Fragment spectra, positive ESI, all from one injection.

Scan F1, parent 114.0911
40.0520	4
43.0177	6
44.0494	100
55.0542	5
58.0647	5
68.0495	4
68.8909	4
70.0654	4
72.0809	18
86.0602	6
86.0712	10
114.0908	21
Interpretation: Composition C6H12NO+; not identified further. Estimated probability 0.97. RT 11.8 min. Collision energy 50.
Peaks:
- 43.0177 = C2H3O+ (C4H9N lost)
- 44.0494 = C2H6N+ (C4H6O lost)
- 55.0542 = C4H7+ (C2H5NO lost)
- 58.0647 = C3H8N+ (C3H4O lost)
- 72.0809 = C4H10N+ (C2H2O lost)
- 86.0602 = C4H8NO+ (C2H4 lost)
- 114.0908 = C6H12NO+ precursor

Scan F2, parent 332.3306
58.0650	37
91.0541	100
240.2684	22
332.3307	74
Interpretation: [M]+ of C23H42N: Benzyl-dimethyl-tetradecylammonium, CCCCCCCCCCCCCC[N+](C)(C)Cc1ccccc1, or an isomer much like it. Class: Benzene and substituted derivatives. Estimated probability 0.96. RT 11.7 min. Collision energy 50.
Candidates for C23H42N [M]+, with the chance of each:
- Benzyl-dimethyl-tetradecylammonium, CCCCCCCCCCCCCC[N+](C)(C)Cc1ccccc1 (0.96)
- not listed (0.04)
Peaks:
- 58.0650 = C3H8N+
- 91.0541 = C7H7+
- 240.2684 = C16H34N+ (C7H8 lost)
- 332.3307 = C23H42N+ precursor

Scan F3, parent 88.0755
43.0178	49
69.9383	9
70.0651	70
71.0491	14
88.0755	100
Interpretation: C4H10NO+; most likely C4H9NO as [M+H]+. No structure assigned. Estimated probability 0.95. RT 11.8 min. Collision energy 50.
Candidates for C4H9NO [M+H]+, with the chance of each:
- 3-aminobutan-2-one, CC(=O)C(C)N (0.12)
- 4-iminobutan-2-ol, CC(O)CC=N (0.03)
- not listed (0.85)
Peaks:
- 43.0178 = C2H3O+ (C2H7N lost)
- 70.0651 = C4H8N+ (H2O lost)
- 71.0491 = C4H7O+ (NH3 lost)
- 88.0755 = C4H10NO+ precursor

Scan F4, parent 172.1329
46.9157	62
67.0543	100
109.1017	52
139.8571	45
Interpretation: Composition C9H18NO2+; not identified further. Estimated probability 0.98. RT 11.8 min. Collision energy 50.
Peaks:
- 67.0543 = C5H7+
- 109.1017 = C8H13+ (CH5NO2 lost)

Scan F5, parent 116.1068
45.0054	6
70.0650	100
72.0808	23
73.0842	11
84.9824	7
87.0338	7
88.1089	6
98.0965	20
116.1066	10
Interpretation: Composition C6H14NO+; not identified further. Estimated probability 1.00. RT 11.8 min. Collision energy 50.
Peaks:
- 70.0650 = C4H8N+ (C2H6O lost)
- 72.0808 = C4H10N+ (C2H4O lost)
- 98.0965 = C6H12N+ (H2O lost)
- 116.1066 = C6H14NO+ precursor

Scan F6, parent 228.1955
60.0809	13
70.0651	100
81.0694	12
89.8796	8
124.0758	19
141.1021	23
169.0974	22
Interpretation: Composition C13H26NO2+; not identified further. Estimated probability 0.98. RT 11.8 min. Collision energy 50.
Peaks:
- 60.0809 = C3H10N+
- 70.0651 = C4H8N+
- 81.0694 = C6H9+
- 124.0758 = C7H10NO+

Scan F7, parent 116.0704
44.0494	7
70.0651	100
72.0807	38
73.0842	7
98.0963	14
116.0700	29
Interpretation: Proline, O=C(O)C1CCCN1; C5H9NO2, [M+H]+. No standard was run. Class: Carboxylic acids and derivatives. Estimated probability 0.94. RT 11.7 min. Collision energy 50.
Candidates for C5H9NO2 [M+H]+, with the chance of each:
- Proline, O=C(O)C1CCCN1 (0.94)
- not listed (0.06)
Peaks:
- 44.0494 = C2H6N+ (C3H4O2 lost)
- 70.0651 = C4H8N+ pyrrolinium (proline/pyrrolidine immonium)
- 72.0807 = C4H10N+ (CO2 lost)
- 116.0700 = C5H10NO2+ precursor

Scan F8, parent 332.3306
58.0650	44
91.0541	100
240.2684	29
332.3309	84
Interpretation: Composition C23H42N+; not identified further. Estimated probability 1.00. RT 11.8 min. Collision energy 50.
Peaks:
- 58.0650 = C3H8N+
- 91.0541 = C7H7+
- 240.2684 = C16H34N+ (C7H8 lost)
- 332.3309 = C23H42N+ precursor

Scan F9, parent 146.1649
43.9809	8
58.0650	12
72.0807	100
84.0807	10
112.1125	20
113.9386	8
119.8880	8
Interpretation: spermidine, NCCCCNCCCN; C7H19N3, [M+H]+. No standard was run. Class: Organonitrogen compounds. Estimated probability 0.92. RT 11.7 min. Collision energy 50.
Candidates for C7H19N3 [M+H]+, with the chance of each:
- spermidine, NCCCCNCCCN (0.92)
- not listed (0.08)
Peaks:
- 58.0650 = C3H8N+ (C4H12N2 lost)
- 72.0807 = C4H10N+ (*CCCCN)

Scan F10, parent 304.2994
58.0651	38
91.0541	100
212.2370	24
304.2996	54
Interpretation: [M]+ of C21H38N: Benzododecinium, CCCCCCCCCCCC[N+](C)(C)Cc1ccccc1, or an isomer much like it. Estimated probability 0.97. RT 11.8 min. Collision energy 50.
Candidates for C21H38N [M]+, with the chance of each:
- Benzododecinium, CCCCCCCCCCCC[N+](C)(C)Cc1ccccc1 (0.97)
- not listed (0.03)
Peaks:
- 58.0651 = C3H8N+
- 91.0541 = C7H7+
- 212.2370 = C14H30N+ (C7H8 lost)
- 304.2996 = C21H38N+ precursor

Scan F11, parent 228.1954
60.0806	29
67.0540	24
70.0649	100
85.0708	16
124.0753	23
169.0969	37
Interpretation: Composition C13H26NO2+; not identified further. Estimated probability 0.98. RT 11.7 min. Collision energy 50.
Peaks:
- 60.0806 = C3H10N+
- 67.0540 = C5H7+
- 70.0649 = C4H8N+
- 124.0753 = C7H10NO+

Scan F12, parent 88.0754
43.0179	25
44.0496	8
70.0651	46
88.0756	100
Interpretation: C4H10NO+; most likely C4H9NO as [M+H]+. No structure assigned. Estimated probability 0.92. RT 11.8 min. Collision energy 50.
Candidates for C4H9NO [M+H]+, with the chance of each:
- Dimethylacetamide, CC(=O)N(C)C (0.09)
- 3-aminobutan-2-one, CC(=O)C(C)N (0.05)
- not listed (0.86)
Peaks:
- 43.0179 = C2H3O+ (C2H7N lost)
- 44.0496 = C2H6N+ (C2H4O lost)
- 70.0651 = C4H8N+ (H2O lost)
- 88.0756 = C4H10NO+ precursor

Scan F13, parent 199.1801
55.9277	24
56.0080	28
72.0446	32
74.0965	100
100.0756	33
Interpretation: C11H23N2O+; most likely C11H22N2O as [M+H]+. No structure assigned. Class: Organic carbonic acids and derivatives. Estimated probability 0.91. RT 11.7 min. Collision energy 50.
Peaks:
- 72.0446 = C3H6NO+
- 74.0965 = C4H12N+
- 100.0756 = C5H10NO+ (C6H13N lost)

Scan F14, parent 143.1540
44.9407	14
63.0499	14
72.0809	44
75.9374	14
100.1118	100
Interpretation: C8H19N2+; most likely C8H18N2 as [M+H]+. No structure assigned. Estimated probability 0.91. RT 11.8 min. Collision energy 50.
Peaks:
- 72.0809 = C4H10N+ (C4H9N lost)
- 100.1118 = C6H14N+ (C2H5N lost)

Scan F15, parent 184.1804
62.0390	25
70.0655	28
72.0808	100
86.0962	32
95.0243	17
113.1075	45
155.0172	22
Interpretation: Composition C10H22N3+; not identified further. Estimated probability 0.99. RT 11.7 min. Collision energy 50.
Peaks:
- 70.0655 = C4H8N+
- 72.0808 = C4H10N+
- 86.0962 = C5H12N+ (C5H10N2 lost)
- 113.1075 = C6H13N2+ (C4H9N lost)

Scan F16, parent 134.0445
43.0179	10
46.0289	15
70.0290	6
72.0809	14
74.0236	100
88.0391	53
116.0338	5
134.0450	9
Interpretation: [M+H]+ of Aspartic acid (C4H7NO4); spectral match. NC(CC(=O)O)C(=O)O. (Organic acids and derivatives > Carboxylic acids and derivatives). RT 11.8 min. Collision energy 50.
Peaks:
- 43.0179 = C2H3O+ (C2H5NO3 lost)
- 46.0289 = CH4NO+ (C3H4O3 lost)
- 70.0290 = C3H4NO+ (CH2O2 + H2O lost)
- 74.0236 = C2H4NO2+ (C2H4O2 lost)
- 88.0391 = C3H6NO2+ (CH2O2 lost)
- 116.0338 = C4H6NO3+ (H2O lost)
- 134.0450 = C4H8NO4+ precursor

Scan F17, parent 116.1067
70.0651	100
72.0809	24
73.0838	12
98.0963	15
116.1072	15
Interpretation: Composition C6H14NO+; not identified further. Estimated probability 1.00. RT 11.7 min. Collision energy 50.
Peaks:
- 70.0651 = C4H8N+ (C2H6O lost)
- 72.0809 = C4H10N+ (C2H4O lost)
- 98.0963 = C6H12N+ (H2O lost)
- 116.1072 = C6H14NO+ precursor

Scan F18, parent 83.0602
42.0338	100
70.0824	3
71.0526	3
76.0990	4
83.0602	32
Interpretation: Composition C4H7N2+; not identified further. Estimated probability 0.98. RT 11.8 min. Collision energy 50.
Peaks:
- 42.0338 = C2H4N+ (C2H3N lost)
- 83.0602 = C4H7N2+ precursor

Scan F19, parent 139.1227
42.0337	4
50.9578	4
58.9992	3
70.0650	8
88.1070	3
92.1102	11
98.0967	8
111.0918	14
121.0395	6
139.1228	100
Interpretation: Composition C8H15N2+; not identified further. Estimated probability 0.99. RT 11.7 min. Collision energy 50.
Peaks:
- 42.0337 = C2H4N+ (C6H11N lost)
- 70.0650 = C4H8N+ (C4H7N lost)
- 98.0967 = C6H12N+ (C2H3N lost)
- 111.0918 = C6H11N2+ (C2H4 lost)
- 139.1228 = C8H15N2+ precursor

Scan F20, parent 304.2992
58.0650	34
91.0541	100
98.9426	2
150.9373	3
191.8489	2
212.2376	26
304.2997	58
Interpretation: Composition C21H38N+; not identified further. Class: Benzene and substituted derivatives. Estimated probability 1.00. RT 11.7 min. Collision energy 50.
Peaks:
- 58.0650 = C3H8N+
- 91.0541 = C7H7+
- 212.2376 = C14H30N+ (C7H8 lost)
- 304.2997 = C21H38N+ precursor

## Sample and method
Source: Homo sapiens (uninfected)
MS platform: Thermo Orbitrap Exploris 240
Run details: health: uninfected; dose: 41 µM; material: red blood cells; time: 8 h; chromatography: HILIC; Atlantis Premier BEH Z-HILIC (100 x 2.1mm, 1.7um)
Project: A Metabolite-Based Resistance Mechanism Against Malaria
